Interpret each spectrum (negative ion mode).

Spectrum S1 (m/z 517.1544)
59.0136	26	C2H3O2-
96.9598	17
108.0213	34
109.0291	31	C6H5O2-
117.0552	87	C5H9O3-
152.0109	410	C7H4O4-•
153.0171	29
163.0395	19
165.0551	21	C9H9O3-
285.0624	16
399.0915	532	C17H19O11- (C5H10O3 lost)
400.0949	59
417.1021	182	C17H21O12- (C5H8O2 lost)
418.1058	18
459.1125	178	C19H23O13- (C3H6O lost)
460.1161	21
499.1435	92	C22H27O13- (H2O lost)
517.1540	999	precursor
Which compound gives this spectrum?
Ion C22H29O14-, likely [M-H]- of C22H30O14; structure open. Observed at 166 s. Energy setting: 30.
Ranked candidates for C22H30O14 [M-H]-: CC(C)(O)CC(=O)OCC1(O)COC(OC2C(Oc3ccc(O)c(C(=O)O)c3)OCC(O)C2O)C1O (in silico) 21%; not listed 79%

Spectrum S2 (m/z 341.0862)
57.0344	163	C3H5O-
59.0136	87	C2H3O2-
71.0136	107	C3H3O2-
75.0086	64	C2H3O3-
85.0292	999	C4H5O2-
87.0083	42	C3H3O3-
91.0549	38
99.0084	87	C4H3O3-
101.0241	74	C4H5O3-
111.0084	308	C5H3O3-
119.0498	51	C8H7O-
129.0188	380	C5H5O4-
130.0862	47
134.0367	55
147.0294	43	C5H7O5- (C10H10O4 lost)
159.0294	41	C6H7O5- (C9H10O4 lost)
161.0449	35
163.0394	162	C9H7O3- (C6H10O6 lost)
164.0466	43
177.0398	177	C6H9O6- (C9H8O3 lost)
179.0549	76	C6H11O6- (C9H6O3 lost)
193.0498	156	C10H9O4- (C5H8O5 lost)
195.0502	399	C6H11O7- (C9H6O2 lost)
205.0342	417	C7H9O7- (C8H8O2 lost)
223.0444	883	C7H11O8- (C8H6O lost)
224.0469	41
341.0821	172
Annotation?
Ion C15H17O9-, likely [M-H]- of C15H18O9; structure open. Observed at 166 s. Energy setting: 30.

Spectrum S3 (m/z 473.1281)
59.0136	104	C2H3O2-
71.0136	76	C3H3O2-
75.0085	87	C2H3O3-
85.0292	99	C4H5O2-
87.0085	47	C3H3O3-
89.0241	44	C3H5O3-
99.0084	67	C4H3O3-
113.0240	255	C5H5O3-
117.0188	33
149.0235	31
164.0472	174	C9H8O3-•
165.0548	50	C9H9O3-
179.0708	45	C10H11O3-
205.0501	67	C11H9O4-
209.0452	34
223.0603	459	C11H11O5-
224.0636	32
249.0605	372	C9H13O8-
267.0711	999	C9H15O9-
268.0752	56
297.0970	52	C14H17O7- (C6H8O6 lost)
455.1183	44	C20H23O12- (H2O lost)
473.1277	760	precursor
Which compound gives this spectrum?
The ion is C20H25O13-. Likely class: Organooxygen compounds. Observed at 166 s. Energy setting: 30.

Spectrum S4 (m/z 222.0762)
74.0245	82	C2H4NO2- (C9H8O2 lost)
85.0292	85	C4H5O2- (C7H7NO2 lost)
86.0244	221	C3H4NO2- (C8H8O2 lost)
91.0550	31
109.0290	999	C6H5O2- (C5H7NO2 lost)
111.0081	32
135.0446	395	C8H7O2- (C3H5NO2 lost)
136.0161	54
147.0447	31
153.0188	59	C7H5O4- (C4H7N lost)
160.0761	83	C10H10NO- (CH2O3 lost)
164.0474	61
165.0551	40	C9H9O3- (C2H3NO lost)
179.0342	668	C9H7O4- (C2H5N lost)
205.0340	30
208.0371	38
222.0762	97	precursor
Which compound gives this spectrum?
The ion is C11H12NO4-. Observed at 166 s. Energy setting: 30.

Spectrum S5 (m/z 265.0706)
72.9928	133	C2HO3- (C11H12O3 lost)
74.0007	94
100.9333	95
121.0291	999	C7H5O2- (C6H8O4 lost)
122.0325	41
131.0497	30
133.0655	80	C9H9O- (C4H4O5 lost)
143.0346	72	C6H7O4- (C7H6O2 lost)
159.0447	31
161.0601	91	C10H9O2- (C3H4O4 lost)
189.0550	47	C11H9O3- (C2H4O3 lost)
247.0602	34
265.0707	631	precursor
What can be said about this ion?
Ion C13H13O6-, likely [M-H]- of C13H14O6; structure open. Observed at 167 s. Energy setting: 30.

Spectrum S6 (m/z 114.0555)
57.0344	7
68.0503	12	C4H6N- (CH2O2 lost)
71.0136	194	C3H3O2- (C2H5N lost)
71.0499	9	C4H7O- (HNCO lost)
85.0293	14	C4H5O2- (CH3N lost)
86.0246	6
114.0557	999	precursor
Annotation?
The ion is C5H8NO2-. Observed at 167 s. Energy setting: 30.

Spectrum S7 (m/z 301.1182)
59.0136	187	C2H3O2-
161.0476	704	C9H7NO2-•
162.0543	89
271.1078	348	C15H15N2O3- (CH2O lost)
272.1113	39
283.1076	999	C16H15N2O3- (H2O lost)
284.1109	116
301.1185	250	precursor
What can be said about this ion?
Ion C16H17N2O4-, likely [M-H]- of C16H18N2O4; structure open. Observed at 167 s. Energy setting: 30.
Ranked candidates for C16H18N2O4 [M-H]-: Cc1ncc(CO)c(C2NCCc3cc(O)c(O)cc32)c1O 21%; COc1cc(C2Cc3c(ccc(O)c3O)C(CN)O2)ccn1 4%; not listed 75%

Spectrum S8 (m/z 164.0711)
72.9929	167
103.0549	82	C8H7- (CH3NO2 lost)
119.0498	186	C8H7O- (CH3NO lost)
147.0445	999	C9H7O2- (NH3 lost)
164.0711	55	precursor
Best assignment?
The ion is C9H10NO2-. Likely class: Carboxylic acids and derivatives. May be an in-source fragment. Observed at 167 s. Energy setting: 30.

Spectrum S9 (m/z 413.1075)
59.0136	85	C2H3O2-
71.0136	57	C3H3O2-
75.0085	56	C2H3O3-
85.0292	68	C4H5O2-
89.0242	30
99.0084	48	C4H3O3-
113.0240	188	C5H5O3-
119.0498	101	C8H7O-
145.0290	97	C9H5O2-
147.0446	33
163.0395	314	C9H7O3-
165.0550	123	C9H9O3-
237.0764	36
249.0607	258	C9H13O8- (C9H8O3 lost)
267.0711	999	C9H15O9- (C9H6O2 lost)
268.0745	52
413.1069	441	precursor
Which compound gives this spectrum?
The ion is C18H21O11-. Observed at 167 s. Energy setting: 30.

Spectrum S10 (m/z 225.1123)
59.0136	999	C2H3O2- (C10H14O2 lost)
60.0169	40
72.9929	54	C2HO3- (C10H16O lost)
165.0914	37
225.1124	250	precursor
Annotation?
The ion is C12H17O4-. Observed at 168 s. Energy setting: 30.

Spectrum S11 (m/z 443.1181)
59.0136	103	C2H3O2-
71.0136	74	C3H3O2-
75.0085	95	C2H3O3-
85.0292	99	C4H5O2-
87.0085	46	C3H3O3-
89.0241	49	C3H5O3-
95.0135	31
96.9597	32
99.0084	77	C4H3O3-
113.0241	263	C5H5O3-
117.0191	33
134.0368	145	C8H6O2-•
149.0597	57	C9H9O2-
175.0398	79	C10H7O3-
193.0499	491	C10H9O4-
194.0533	33
249.0607	390	C9H13O8- (C10H10O4 lost)
267.0707	999	C9H15O9- (C10H8O3 lost)
268.0741	70
327.0372	37
395.1004	56
425.1075	38
443.1172	716	precursor
What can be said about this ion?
The ion is C19H23O12-. Likely class: Organooxygen compounds. Observed at 168 s. Energy setting: 30.

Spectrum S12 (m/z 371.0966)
59.0136	162	C2H3O2-
71.0136	82	C3H3O2-
75.0085	151	C2H3O3-
85.0292	150	C4H5O2-
87.0085	45	C3H3O3-
89.0241	39	C3H5O3-
95.0135	44	C5H3O2-
99.0084	84	C4H3O3-
103.0033	31	C3H3O4-
113.0240	290	C5H5O3-
117.0189	46	C4H5O4-
121.0291	999	C7H5O2-
122.0324	121
175.0242	34	C6H7O6- (C10H12O4 lost)
231.0502	83	C9H11O7- (C7H8O3 lost)
249.0605	813	C9H13O8- (C7H6O2 lost)
250.0641	142
371.0967	437	precursor
What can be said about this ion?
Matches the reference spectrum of 6-(3-benzoyloxy-2-hydroxypropoxy)-3,4,5-trihydroxyoxane-2-carboxylic acid. Formula C16H20O10, ion [M-H]-, structure O=C(OCC(O)COC1OC(C(=O)O)C(O)C(O)C1O)c1ccccc1. A positional isomer or stereoisomer could give the same spectrum. Belongs to Organic oxygen compounds / Organooxygen compounds. Observed at 168 s. Energy setting: 30.

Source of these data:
Source: Medicago sativa (alfalfa silage)
Acquired on: Thermo Orbitrap Exploris 120
Study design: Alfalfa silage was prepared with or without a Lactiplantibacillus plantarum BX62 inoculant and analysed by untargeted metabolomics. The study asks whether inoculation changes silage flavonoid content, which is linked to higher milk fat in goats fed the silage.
Sample metadata: treatment: Lactiplantibacillus plantarum BX62 inoculation; method: negative mode; material: alfalfa silage; factor: BX62 inoculation; sample source: BX62 Silage
Study: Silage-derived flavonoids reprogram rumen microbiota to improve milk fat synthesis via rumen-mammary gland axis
